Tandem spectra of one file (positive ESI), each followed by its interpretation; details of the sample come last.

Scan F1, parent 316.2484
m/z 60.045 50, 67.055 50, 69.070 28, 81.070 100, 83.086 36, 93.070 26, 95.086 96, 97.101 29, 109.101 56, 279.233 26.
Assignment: Composition C17H34NO4+; not identified further. Estimated probability 1.00. Elutes at 4.6 min.
Peaks: 67.055 C5H7+; 69.070 C5H9+; 81.070 C6H9+; 83.086 C6H11+; 93.070 C7H9+; 95.086 C7H11+; 97.101 C7H13+; 109.101 C8H13+

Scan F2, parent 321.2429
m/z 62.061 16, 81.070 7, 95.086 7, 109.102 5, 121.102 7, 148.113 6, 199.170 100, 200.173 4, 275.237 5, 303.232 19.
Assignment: Composition C20H33O3+; not identified further. Estimated probability 0.99. Elutes at 4.8 min.
Peaks: 81.070 C6H9+; 95.086 C7H11+; 109.102 C8H13+; 121.102 C9H13+; 199.170 C12H23O2+; 275.237 C19H31O+ (CH2O2 lost); 303.232 C20H31O2+ (H2O lost)

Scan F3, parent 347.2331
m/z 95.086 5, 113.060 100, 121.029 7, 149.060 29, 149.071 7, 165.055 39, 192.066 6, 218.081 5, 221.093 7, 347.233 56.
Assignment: Composition C20H31N2O3+; not identified further. Estimated probability 0.98. Elutes at 4.3 min.
Peaks: 95.086 C7H11+; 113.060 C6H9O2+; 121.029 C7H5O2+; 149.060 C9H9O2+; 149.071 C8H9N2O+; 165.055 C9H9O3+; 192.066 C10H10NO3+; 218.081 C12H12NO3+; 221.093 C11H13N2O3+; 347.233 C20H31N2O3+ (precursor)

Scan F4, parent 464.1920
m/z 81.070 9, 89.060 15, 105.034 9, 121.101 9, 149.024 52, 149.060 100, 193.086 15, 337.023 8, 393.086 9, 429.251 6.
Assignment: Likely formula C23H26O9 ([M+NH4]+, ion C23H30NO9+). Likely class: Benzene and substituted derivatives. Estimated probability 0.97. Elutes at 4.3 min.
Possible structures for C23H26O9 [M+NH4]+ (probability): 23% O=C(OCCOCCOC(=O)c1ccccc1C(=O)OCCOCCO)c1ccccc1 (in silico); 77% none of these
Peaks: 81.070 C6H9+; 89.060 C4H9O2+; 105.034 C7H5O+; 121.101 C9H13+; 149.024 C8H5O3+; 149.060 C9H9O2+; 193.086 C11H13O3+

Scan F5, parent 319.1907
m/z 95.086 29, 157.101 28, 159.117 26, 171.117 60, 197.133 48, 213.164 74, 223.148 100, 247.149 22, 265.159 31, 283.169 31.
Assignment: Composition C19H27O4+; not identified further. Estimated probability 1.00. Elutes at 4.1 min.
Peaks: 95.086 C7H11+; 157.101 C12H13+; 159.117 C12H15+; 171.117 C13H15+; 197.133 C15H17+; 213.164 C16H21+; 223.148 C17H19+ (C2H8O4 lost); 247.149 C19H19+ (H8O4 lost); 265.159 C19H21O+ (3 H2O lost); 283.169 C19H23O2+ (2 H2O lost)

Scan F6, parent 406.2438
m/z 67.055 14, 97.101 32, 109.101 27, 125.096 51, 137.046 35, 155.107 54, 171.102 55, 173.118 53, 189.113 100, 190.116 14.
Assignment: Likely formula C19H32O8 ([M+NH4]+, ion C19H36NO8+). Estimated probability 0.95. Elutes at 4.1 min.
Possible structures for C19H32O8 [M+NH4]+ (probability): 20% 9-(8-carboxyoctanoyloxymethoxy)-9-oxononanoic acid, O=C(O)CCCCCCCC(=O)OCOC(=O)CCCCCCCC(=O)O; 3% O=C(O)CCCCCCCC(=O)OC(CCCCCCCC(=O)O)C(=O)O (in silico); 77% none of these
Peaks: 67.055 C5H7+; 97.101 C7H13+; 109.101 C8H13+; 125.096 C8H13O+; 155.107 C9H15O2+; 171.102 C9H15O3+; 173.118 C9H17O3+; 189.113 C9H17O4+

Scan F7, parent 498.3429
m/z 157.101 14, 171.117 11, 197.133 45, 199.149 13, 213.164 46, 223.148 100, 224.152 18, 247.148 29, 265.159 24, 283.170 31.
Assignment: Likely formula C27H44O7 ([M+NH4]+, ion C27H48NO7+). Estimated probability 0.92. Elutes at 4.2 min.
Peaks: 157.101 C12H13+; 171.117 C13H15+; 197.133 C15H17+; 199.149 C15H19+; 213.164 C16H21+; 223.148 C17H19+; 247.148 C19H19+; 265.159 C19H21O+

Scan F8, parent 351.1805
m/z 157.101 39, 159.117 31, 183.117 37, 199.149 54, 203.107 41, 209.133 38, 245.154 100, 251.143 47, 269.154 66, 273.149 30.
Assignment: Likely formula C19H26O6 ([M+H]+, ion C19H27O6+). Estimated probability 0.80. Elutes at 4.0 min.
Peaks: 157.101 C12H13+; 159.117 C12H15+; 183.117 C14H15+; 199.149 C15H19+; 203.107 C13H15O2+; 209.133 C16H17+; 245.154 C16H21O2+; 251.143 C18H19O+; 269.154 C18H21O2+ (CH6O4 lost); 273.149 C17H21O3+ (C2H6O3 lost)

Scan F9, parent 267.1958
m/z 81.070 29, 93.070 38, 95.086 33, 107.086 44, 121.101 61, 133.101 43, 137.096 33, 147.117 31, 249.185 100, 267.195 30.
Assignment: Composition C16H27O3+; not identified further. Estimated probability 1.00. Elutes at 3.9 min.
Peaks: 81.070 C6H9+; 93.070 C7H9+; 95.086 C7H11+; 107.086 C8H11+; 121.101 C9H13+; 133.101 C10H13+; 137.096 C9H13O+; 147.117 C11H15+; 249.185 C16H25O2+ (H2O lost); 267.195 C16H27O3+ (precursor)

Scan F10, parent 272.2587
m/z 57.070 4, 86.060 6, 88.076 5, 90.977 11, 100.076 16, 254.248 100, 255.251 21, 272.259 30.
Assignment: Likely formula C16H33NO2 ([M+H]+, ion C16H34NO2+). Estimated probability 0.77. Elutes at 4.4 min.
Possible structures for C16H33NO2 [M+H]+ (probability): 11% CCCCCCCCCCCCN1CCOC(O)C1 (in silico); 89% none of these
Peaks: 57.070 C4H9+; 86.060 C4H8NO+; 88.076 C4H10NO+; 100.076 C5H10NO+; 254.248 C16H32NO+ (H2O lost); 272.259 C16H34NO2+ (precursor)

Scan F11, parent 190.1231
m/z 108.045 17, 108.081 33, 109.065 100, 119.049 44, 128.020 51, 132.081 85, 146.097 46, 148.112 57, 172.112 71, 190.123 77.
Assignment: Likely formula C12H15NO ([M+H]+, ion C12H16NO+). Estimated probability 0.88. Elutes at 4.2 min.
Peaks: 108.045 C6H6NO+ (C6H10 lost); 108.081 C7H10N+ (C5H6O lost); 109.065 C7H9O+ (C5H7N lost); 119.049 C8H7O+ (C4H9N lost); 132.081 C9H10N+ (C3H6O lost); 146.097 C10H12N+ (C2H4O lost); 148.112 C10H14N+ (C2H2O lost); 172.112 C12H14N+ (H2O lost); 190.123 C12H16NO+ (precursor)

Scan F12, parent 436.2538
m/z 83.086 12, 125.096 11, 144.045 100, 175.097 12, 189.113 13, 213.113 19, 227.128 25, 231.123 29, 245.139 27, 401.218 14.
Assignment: Composition C20H38NO9+; not identified further. Estimated probability 0.98. Elutes at 3.8 min.
Peaks: 83.086 C6H11+; 125.096 C8H13O+; 175.097 C8H15O4+; 189.113 C9H17O4+; 213.113 C11H17O4+; 227.128 C12H19O4+; 231.123 C11H19O5+; 245.139 C12H21O5+; 401.218 C20H33O8+ (H2O + NH3 lost)

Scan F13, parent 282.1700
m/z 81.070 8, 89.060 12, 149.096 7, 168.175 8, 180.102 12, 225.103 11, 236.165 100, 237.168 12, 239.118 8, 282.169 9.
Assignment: Composition C15H24NO4+; not identified further. Likely class: Carboxylic acids and derivatives. Estimated probability 0.99. Elutes at 4.6 min.
Peaks: 81.070 C6H9+; 149.096 C10H13O+; 168.175 C11H22N+; 180.102 C10H14NO2+; 236.165 C14H22NO2+ (CH2O2 lost); 282.169 C15H24NO4+ (precursor)

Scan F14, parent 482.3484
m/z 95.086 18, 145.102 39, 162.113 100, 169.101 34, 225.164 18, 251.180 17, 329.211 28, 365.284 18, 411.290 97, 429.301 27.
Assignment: Composition C27H48NO6+; not identified further. Estimated probability 0.95. Elutes at 4.2 min.
Peaks: 95.086 C7H11+; 145.102 C11H13+; 162.113 C7H16NO3+; 169.101 C13H13+; 225.164 C17H21+; 251.180 C19H23+; 365.284 C26H37O+; 411.290 C27H39O3+ (H9NO3 lost); 429.301 C27H41O4+ (2 H2O + NH3 lost)

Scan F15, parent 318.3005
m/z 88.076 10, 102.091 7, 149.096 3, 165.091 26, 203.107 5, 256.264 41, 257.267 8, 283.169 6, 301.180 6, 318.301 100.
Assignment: Composition C18H40NO3+; not identified further. Estimated probability 0.96. Elutes at 4.3 min.
Peaks: 88.076 C4H10NO+; 102.091 C5H12NO+; 256.264 C16H34NO+ (C2H6O2 lost); 318.301 C18H40NO3+ (precursor)

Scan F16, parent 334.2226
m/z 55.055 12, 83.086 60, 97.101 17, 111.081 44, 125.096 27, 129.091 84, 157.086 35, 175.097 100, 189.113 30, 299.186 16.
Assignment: Likely formula C16H28O6 ([M+NH4]+, ion C16H32NO6+). Estimated probability 0.98. Elutes at 4.2 min.
Peaks: 55.055 C4H7+; 83.086 C6H11+; 97.101 C7H13+; 111.081 C7H11O+; 125.096 C8H13O+; 129.091 C7H13O2+; 157.086 C8H13O3+; 175.097 C8H15O4+; 189.113 C9H17O4+; 299.186 C16H27O5+ (H2O + NH3 lost)

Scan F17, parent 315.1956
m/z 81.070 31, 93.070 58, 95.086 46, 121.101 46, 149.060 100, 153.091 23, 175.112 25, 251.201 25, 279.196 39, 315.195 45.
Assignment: Composition C20H27O3+; not identified further. Estimated probability 0.99. Elutes at 4.3 min.
Peaks: 81.070 C6H9+; 93.070 C7H9+; 95.086 C7H11+; 121.101 C9H13+; 149.060 C9H9O2+; 153.091 C9H13O2+; 175.112 C12H15O+; 315.195 C20H27O3+ (precursor)

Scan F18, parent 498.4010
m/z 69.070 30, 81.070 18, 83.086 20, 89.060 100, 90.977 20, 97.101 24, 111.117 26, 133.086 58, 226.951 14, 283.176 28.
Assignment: Likely formula C25H52O8 ([M+NH4]+, ion C25H56NO8+). Estimated probability 0.95. Elutes at 4.6 min.
Possible structures for C25H52O8 [M+NH4]+ (probability): 8% CCCCCCCCCCCC(O)COCCOCCOCCOCCOCCOCCO (in silico); 5% CCCCCCCCCCC(O)CCOCCOCCOCCOCCOCCOCCO (in silico); 87% none of these
Peaks: 69.070 C5H9+; 81.070 C6H9+; 83.086 C6H11+; 89.060 C4H9O2+; 97.101 C7H13+; 111.117 C8H15+; 133.086 C6H13O3+; 283.176 C12H27O7+

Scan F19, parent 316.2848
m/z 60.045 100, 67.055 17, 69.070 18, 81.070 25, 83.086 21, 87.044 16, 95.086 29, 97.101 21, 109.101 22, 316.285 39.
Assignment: Composition C18H38NO3+; not identified further. Estimated probability 0.99. Elutes at 4.6 min.
Peaks: 60.045 C2H6NO+; 67.055 C5H7+; 69.070 C5H9+; 81.070 C6H9+; 83.086 C6H11+; 87.044 C4H7O2+; 95.086 C7H11+; 97.101 C7H13+; 109.101 C8H13+; 316.285 C18H38NO3+ (precursor)

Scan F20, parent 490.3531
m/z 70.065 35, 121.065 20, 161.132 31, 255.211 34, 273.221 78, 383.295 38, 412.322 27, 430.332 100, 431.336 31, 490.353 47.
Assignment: Composition C29H48NO5+; not identified further. Estimated probability 1.00. Elutes at 3.8 min.
Peaks: 70.065 C4H8N+; 121.065 C8H9O+; 161.132 C12H17+; 255.211 C19H27+; 273.221 C19H29O+; 383.295 C26H39O2+; 412.322 C27H42NO2+ (C2H6O3 lost); 430.332 C27H44NO3+ (C2H4O2 lost); 490.353 C29H48NO5+ (precursor)

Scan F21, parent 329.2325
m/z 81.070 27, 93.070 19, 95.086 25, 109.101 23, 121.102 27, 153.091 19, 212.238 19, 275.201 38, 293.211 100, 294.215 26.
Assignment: Composition C18H33O5+; not identified further. Likely class: Fatty Acyls. Estimated probability 1.00. Elutes at 4.5 min.
Peaks: 81.070 C6H9+; 93.070 C7H9+; 95.086 C7H11+; 109.101 C8H13+; 121.102 C9H13+; 153.091 C9H13O2+; 275.201 C18H27O2+ (3 H2O lost); 293.211 C18H29O3+ (2 H2O lost)

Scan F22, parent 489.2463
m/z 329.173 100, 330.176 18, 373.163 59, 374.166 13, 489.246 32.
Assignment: Likely formula C25H38O8 ([M+Na]+, ion C25H38NaO8+). Estimated probability 0.94. Elutes at 4.0 min.
Possible structures for C25H38O8 [M+Na]+ (probability): 24% CCC(C)(C)C(=O)OC1CC(C(=O)O)C=C2C=CC(C)C(CCC(O)CC(O)CC(=O)O)C21; 76% none of these
Peaks: 329.173 C18H26NaO4+; 373.163 C19H26NaO6+; 489.246 C25H38NaO8+ (precursor)

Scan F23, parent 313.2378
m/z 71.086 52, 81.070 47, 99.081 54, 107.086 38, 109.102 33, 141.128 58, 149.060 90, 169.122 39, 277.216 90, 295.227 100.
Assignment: Likely formula C18H32O4 ([M+H]+, ion C18H33O4+). Estimated probability 0.79. Elutes at 4.2 min.
Peaks: 71.086 C5H11+; 81.070 C6H9+; 99.081 C6H11O+; 107.086 C8H11+; 109.102 C8H13+; 141.128 C9H17O+; 149.060 C9H9O2+; 169.122 C10H17O2+; 277.216 C18H29O2+ (2 H2O lost); 295.227 C18H31O3+ (H2O lost)

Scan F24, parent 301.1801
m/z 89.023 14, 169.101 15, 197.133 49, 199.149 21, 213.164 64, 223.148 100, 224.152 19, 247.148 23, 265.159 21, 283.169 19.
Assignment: Composition C19H25O3+; not identified further. Estimated probability 1.00. Elutes at 4.2 min.
Peaks: 89.023 C3H5O3+; 169.101 C13H13+; 197.133 C15H17+; 199.149 C15H19+; 213.164 C16H21+ (C3H4O3 lost); 223.148 C17H19+ (C2H6O3 lost); 247.148 C19H19+ (3 H2O lost); 265.159 C19H21O+ (2 H2O lost); 283.169 C19H23O2+ (H2O lost)

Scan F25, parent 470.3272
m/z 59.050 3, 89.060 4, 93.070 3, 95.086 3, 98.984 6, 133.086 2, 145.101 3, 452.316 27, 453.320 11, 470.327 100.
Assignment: Composition C29H44NO4+; not identified further. Estimated probability 0.92. Elutes at 4.2 min.
Peaks: 59.050 C3H7O+; 93.070 C7H9+; 95.086 C7H11+; 145.101 C11H13+; 452.316 C29H42NO3+ (H2O lost); 470.327 C29H44NO4+ (precursor)

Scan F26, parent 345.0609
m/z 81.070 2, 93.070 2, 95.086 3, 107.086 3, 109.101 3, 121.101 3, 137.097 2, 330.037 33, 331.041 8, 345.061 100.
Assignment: Likely formula C17H12O8 ([M+H]+, ion C17H13O8+). Estimated probability 0.92. Elutes at 4.1 min.
Peaks: 330.037 C16H10O8+•; 345.061 C17H13O8+ (precursor)

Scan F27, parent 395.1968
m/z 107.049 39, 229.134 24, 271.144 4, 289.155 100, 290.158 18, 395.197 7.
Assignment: Likely formula C23H26N2O4 ([M+H]+, ion C23H27N2O4+). Estimated probability 0.98. Elutes at 4.1 min.
Peaks: 107.049 C7H7O+; 229.134 C14H17N2O+; 271.144 C16H19N2O2+; 289.155 C16H21N2O3+; 395.197 C23H27N2O4+ (precursor)

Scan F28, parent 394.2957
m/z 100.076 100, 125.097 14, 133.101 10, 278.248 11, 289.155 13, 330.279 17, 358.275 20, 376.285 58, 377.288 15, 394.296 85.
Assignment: Composition C23H40NO4+; not identified further. Estimated probability 0.97. Elutes at 4.2 min.
Peaks: 100.076 C5H10NO+; 125.097 C8H13O+; 133.101 C10H13+; 278.248 C18H32NO+; 330.279 C22H36NO+ (CH2O2 + H2O lost); 358.275 C23H36NO2+ (2 H2O lost); 376.285 C23H38NO3+ (H2O lost); 394.296 C23H40NO4+ (precursor)

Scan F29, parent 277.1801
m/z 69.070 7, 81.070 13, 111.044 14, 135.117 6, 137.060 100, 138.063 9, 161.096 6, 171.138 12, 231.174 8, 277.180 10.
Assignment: Composition C17H25O3+; not identified further. Estimated probability 1.00. Elutes at 4.4 min.
Peaks: 69.070 C5H9+; 81.070 C6H9+; 111.044 C6H7O2+; 135.117 C10H15+; 137.060 C8H9O2+; 161.096 C11H13O+; 171.138 C10H19O2+; 231.174 C16H23O+ (CH2O2 lost); 277.180 C17H25O3+ (precursor)

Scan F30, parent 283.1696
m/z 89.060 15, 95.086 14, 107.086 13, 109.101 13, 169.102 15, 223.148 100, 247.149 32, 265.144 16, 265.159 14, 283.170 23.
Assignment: Composition C19H23O2+; not identified further. Estimated probability 0.97. Elutes at 4.1 min.
Peaks: 95.086 C7H11+; 107.086 C8H11+; 109.101 C8H13+; 169.102 C13H13+; 223.148 C17H19+ (C2H4O2 lost); 247.149 C19H19+ (2 H2O lost); 265.159 C19H21O+ (H2O lost); 283.170 C19H23O2+ (precursor)

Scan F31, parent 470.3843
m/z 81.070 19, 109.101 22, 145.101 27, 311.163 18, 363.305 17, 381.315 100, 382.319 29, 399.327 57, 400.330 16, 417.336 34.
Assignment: Likely formula C27H48O5 ([M+NH4]+, ion C27H52NO5+). Likely class: Steroids and steroid derivatives. Estimated probability 0.97. Elutes at 4.4 min.
Possible structures for C27H48O5 [M+NH4]+ (probability): 14% 5beta-Bufol, CC(CCCC(C)(O)CO)C1CCC2C3C(O)CC4CC(O)CCC4(C)C3CC(O)C12C; 8% 5b-Cholestane-3a,7a,12a,24,25-pentol, CC(CCC(O)C(C)(C)O)C1CCC2C3C(O)CC4CC(O)CCC4(C)C3CC(O)C12C; 5% 5b-Cholestane-3a,7a,12a,23R,25-pentol, CC(CC(O)CC(C)(C)O)C1CCC2C3C(O)CC4CC(O)CCC4(C)C3CC(O)C12C; 4% 5beta-cholestane-3alpha,7alpha,12alpha,24,26-pentol, CC(CO)C(O)CCC(C)C1CCC2C3C(O)CC4CC(O)CCC4(C)C3CC(O)C12C; 69% none of these
Peaks: 81.070 C6H9+; 109.101 C8H13+; 145.101 C11H13+; 381.315 C27H41O+ (H11NO4 lost); 399.327 C27H43O2+ (H9NO3 lost); 417.336 C27H45O3+ (2 H2O + NH3 lost)

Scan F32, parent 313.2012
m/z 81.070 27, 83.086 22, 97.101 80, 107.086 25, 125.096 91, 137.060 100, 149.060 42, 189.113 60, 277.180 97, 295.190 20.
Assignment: Ion formula probably C17H29O5+. Estimated probability 0.77. Elutes at 4.4 min.
Peaks: 81.070 C6H9+; 83.086 C6H11+; 97.101 C7H13+; 107.086 C8H11+; 125.096 C8H13O+; 137.060 C8H9O2+; 149.060 C9H9O2+; 189.113 C9H17O4+; 277.180 C17H25O3+ (2 H2O lost); 295.190 C17H27O4+ (H2O lost)

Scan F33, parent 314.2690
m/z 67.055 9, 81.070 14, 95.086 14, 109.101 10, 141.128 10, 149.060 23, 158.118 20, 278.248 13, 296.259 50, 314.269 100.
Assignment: Composition C18H36NO3+; not identified further. Estimated probability 1.00. Elutes at 4.1 min.
Peaks: 67.055 C5H7+; 81.070 C6H9+; 95.086 C7H11+; 109.101 C8H13+; 141.128 C9H17O+; 158.118 C8H16NO2+; 278.248 C18H32NO+ (2 H2O lost); 296.259 C18H34NO2+ (H2O lost); 314.269 C18H36NO3+ (precursor)

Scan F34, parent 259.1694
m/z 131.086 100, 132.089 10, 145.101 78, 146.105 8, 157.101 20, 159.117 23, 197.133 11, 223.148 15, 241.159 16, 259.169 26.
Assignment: Composition C17H23O2+; not identified further. Estimated probability 1.00. Elutes at 4.9 min.
Peaks: 131.086 C10H11+; 145.101 C11H13+; 157.101 C12H13+; 159.117 C12H15+; 197.133 C15H17+ (C2H6O2 lost); 223.148 C17H19+ (2 H2O lost); 241.159 C17H21O+ (H2O lost); 259.169 C17H23O2+ (precursor)

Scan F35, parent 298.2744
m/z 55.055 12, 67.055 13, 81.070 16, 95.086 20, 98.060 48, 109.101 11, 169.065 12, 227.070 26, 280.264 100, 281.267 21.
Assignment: Likely formula C18H35NO2 ([M+H]+, ion C18H36NO2+). Estimated probability 0.84. Elutes at 4.7 min.
Peaks: 55.055 C4H7+; 67.055 C5H7+; 81.070 C6H9+; 95.086 C7H11+; 98.060 C5H8NO+; 109.101 C8H13+; 280.264 C18H34NO+ (H2O lost)

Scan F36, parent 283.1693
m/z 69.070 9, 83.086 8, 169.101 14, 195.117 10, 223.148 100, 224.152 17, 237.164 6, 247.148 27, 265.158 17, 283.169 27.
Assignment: Composition C19H23O2+; not identified further. Estimated probability 0.99. Elutes at 4.9 min.
Peaks: 69.070 C5H9+; 83.086 C6H11+; 169.101 C13H13+; 195.117 C15H15+ (C4H8O2 lost); 223.148 C17H19+ (C2H4O2 lost); 237.164 C18H21+ (CH2O2 lost); 247.148 C19H19+ (2 H2O lost); 265.158 C19H21O+ (H2O lost); 283.169 C19H23O2+ (precursor)

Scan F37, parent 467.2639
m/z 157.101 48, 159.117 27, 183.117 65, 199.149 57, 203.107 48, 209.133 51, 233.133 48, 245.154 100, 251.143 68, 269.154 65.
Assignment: Likely formula C25H38O8 ([M+H]+, ion C25H39O8+). Estimated probability 0.96. Elutes at 4.0 min.
Peaks: 157.101 C12H13+; 159.117 C12H15+; 183.117 C14H15+; 199.149 C15H19+; 203.107 C13H15O2+; 209.133 C16H17+; 233.133 C18H17+; 245.154 C16H21O2+; 251.143 C18H19O+

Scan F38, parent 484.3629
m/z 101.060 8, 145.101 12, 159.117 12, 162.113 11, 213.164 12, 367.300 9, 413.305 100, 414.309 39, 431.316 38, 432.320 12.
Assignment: Likely formula C27H46O6 ([M+NH4]+, ion C27H50NO6+). Estimated probability 0.97. Elutes at 4.5 min.
Possible structures for C27H46O6 [M+NH4]+ (probability): 13% CC(CCC(O)C(C)C(=O)O)C1CCC2C3C(O)CC4CC(O)CCC4(C)C3CC(O)C12C; 11% CC(CCCC(C)(O)C(=O)O)C1CCC2C3C(O)CC4CC(O)CCC4(C)C3CC(O)C12C; 3% CC(CCC(O)C(C)C(=O)O)C1C(O)CC2C3C(O)CC4CC(O)CCC4(C)C3CCC21C; 73% none of these
Peaks: 101.060 C5H9O2+; 145.101 C11H13+; 159.117 C12H15+; 162.113 C7H16NO3+; 213.164 C16H21+; 367.300 C26H39O+; 413.305 C27H41O3+ (H9NO3 lost); 431.316 C27H43O4+ (2 H2O + NH3 lost)

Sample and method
Organism or sample type: Homo sapiens
Mass spectrometer: Q Exactive
Study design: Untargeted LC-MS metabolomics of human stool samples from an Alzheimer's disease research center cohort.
Material: stool
Project: U19 Stanford ADRC Samples
Repository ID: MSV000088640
